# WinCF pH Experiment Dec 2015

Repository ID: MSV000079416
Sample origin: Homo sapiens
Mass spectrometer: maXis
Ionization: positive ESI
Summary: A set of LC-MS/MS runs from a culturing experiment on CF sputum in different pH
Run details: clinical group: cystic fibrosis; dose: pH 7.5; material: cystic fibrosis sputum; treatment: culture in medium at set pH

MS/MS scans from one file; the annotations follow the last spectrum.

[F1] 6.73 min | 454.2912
95.0876	5
102.0564	6
109.1004	6	C8H13+
155.0105	7	C3H8O5P+
173.0178	6
184.0711	8
216.0648	6
240.0371	6
257.1577	6
282.2779	21	C18H36NO+
283.2820	6
290.9667	6
301.1355	6
313.2725	100	C19H37O3+
314.2763	25
315.2749	8
374.1786	6
394.2526	5
[F2] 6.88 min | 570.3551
104.1068	21	C5H14NO+
104.1292	18
140.0681	17
166.0529	14
184.0721	100
264.2680	17	C18H34N+
270.1557	15
293.2194	14
330.2948	19
342.2062	14
354.0641	14
395.2085	15
412.2961	15	C23H43NO3P+
479.3146	16
552.3552	17
553.3352	17
560.2778	15
570.3481	23	C30H53NO7P+ (precursor)
[F3] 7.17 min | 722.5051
121.0689	10
131.0671	15
133.0851	47
165.0902	10	C10H13O2+
177.1111	29
184.0720	100
191.1034	10
211.1335	13	C12H19O3+
247.2023	16
265.1796	11	C16H25O3+
273.2188	11	C19H29O+
291.2310	33	C19H31O2+
293.2330	10
317.2445	12	C21H33O2+
319.1993	10
379.2800	13
705.4699	13
722.5012	11	C41H73NO7P+ (precursor)
[F4] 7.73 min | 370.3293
102.0558	14
111.1193	10
120.0794	9	C8H10N+
121.1029	8
126.9720	9
187.1486	7	C14H19+
244.2658	7
263.9669	8
280.2899	11
285.0459	8
311.2992	18
324.2719	10
324.3236	100	C21H42NO+ loss of CH2O2
325.3243	14
326.2919	8
326.3345	10
328.2987	8
354.3521	8
[F5] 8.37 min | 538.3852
104.1080	13
123.1153	15	C9H15+
124.0120	7
135.1201	7
139.1121	11	C9H15O+
149.1388	6
151.1484	8	C11H19+
184.0745	9
253.1502	7
257.2447	10	C16H33O2+
258.2812	8
286.3085	8	C18H40NO+
337.2065	10
366.3738	13	C24H48NO+
367.3681	7
397.3650	100	C25H49O3+
398.3697	31
536.6091	10
[F6] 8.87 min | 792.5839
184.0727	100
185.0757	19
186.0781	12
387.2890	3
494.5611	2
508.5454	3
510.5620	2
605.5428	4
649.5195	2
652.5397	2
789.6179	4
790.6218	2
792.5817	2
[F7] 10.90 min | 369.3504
95.0855	50	C7H11+
105.0716	49
107.0864	24
109.1004	63	C8H13+
119.0851	30	C9H11+
121.1023	27
123.1158	32	C9H15+
133.1013	53	C10H13+
135.1172	28	C10H15+
147.1166	100	C11H15+
149.1329	35	C11H17+
161.1321	32	C12H17+
179.1770	19
193.1846	20
201.1604	21
215.1779	25	C16H23+
256.2554	19
280.2946	23
[F8] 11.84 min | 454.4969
112.1461	3
126.1264	2	C8H16N+
198.2216	2	C13H28N+
202.2129	3
226.2504	23	C15H32N+
227.2530	5
230.2454	6	C14H32NO+
240.2741	3
254.2820	19	C17H36N+
255.2843	5
256.2676	3
258.2776	8	C16H36NO+
259.2808	3
282.3125	3	C19H40N+
436.4870	16	C30H62N+ loss of H2O
437.4902	8
452.5047	2
454.4959	100	C30H64NO+ (precursor)

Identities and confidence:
F1 (454.2912): Composition C21H45NO7P+; not identified further. (p = 0.93)
F2 (570.3551): lysophosphatidylcholine; LPC 22:5; C30H52NO7P; [M+H]+. Double-bond position and branching are not determined.
F3 (722.5051): Precursor ion composition C41H73NO7P+; no structure assigned.
F4 (370.3293): Composition C22H44NO3+; not identified further. (p = 0.97)
F5 (538.3852): Composition C27H57NO7P+; not identified further. (p = 0.99)
F6 (792.5839): Lipid: PC O-38:6 (C46H82NO7P, [M+H]+).
F7 (369.3504): Composition C27H45+; not identified further.
F8 (454.4969): C30H64NO+; most likely C30H63NO as [M+H]+. No structure assigned. (p = 0.90).
Ranked candidates for C30H63NO [M+H]+: N-tetradecylhexadecan-1-amine oxide, CCCCCCCCCCCCCCCC[NH+]([O-])CCCCCCCCCCCCCC (27%) | CCCCCCCCCCCCCCCCCC[NH+]([O-])CCCCCCCCCCCC (in silico) (3%) | none of these (70%)
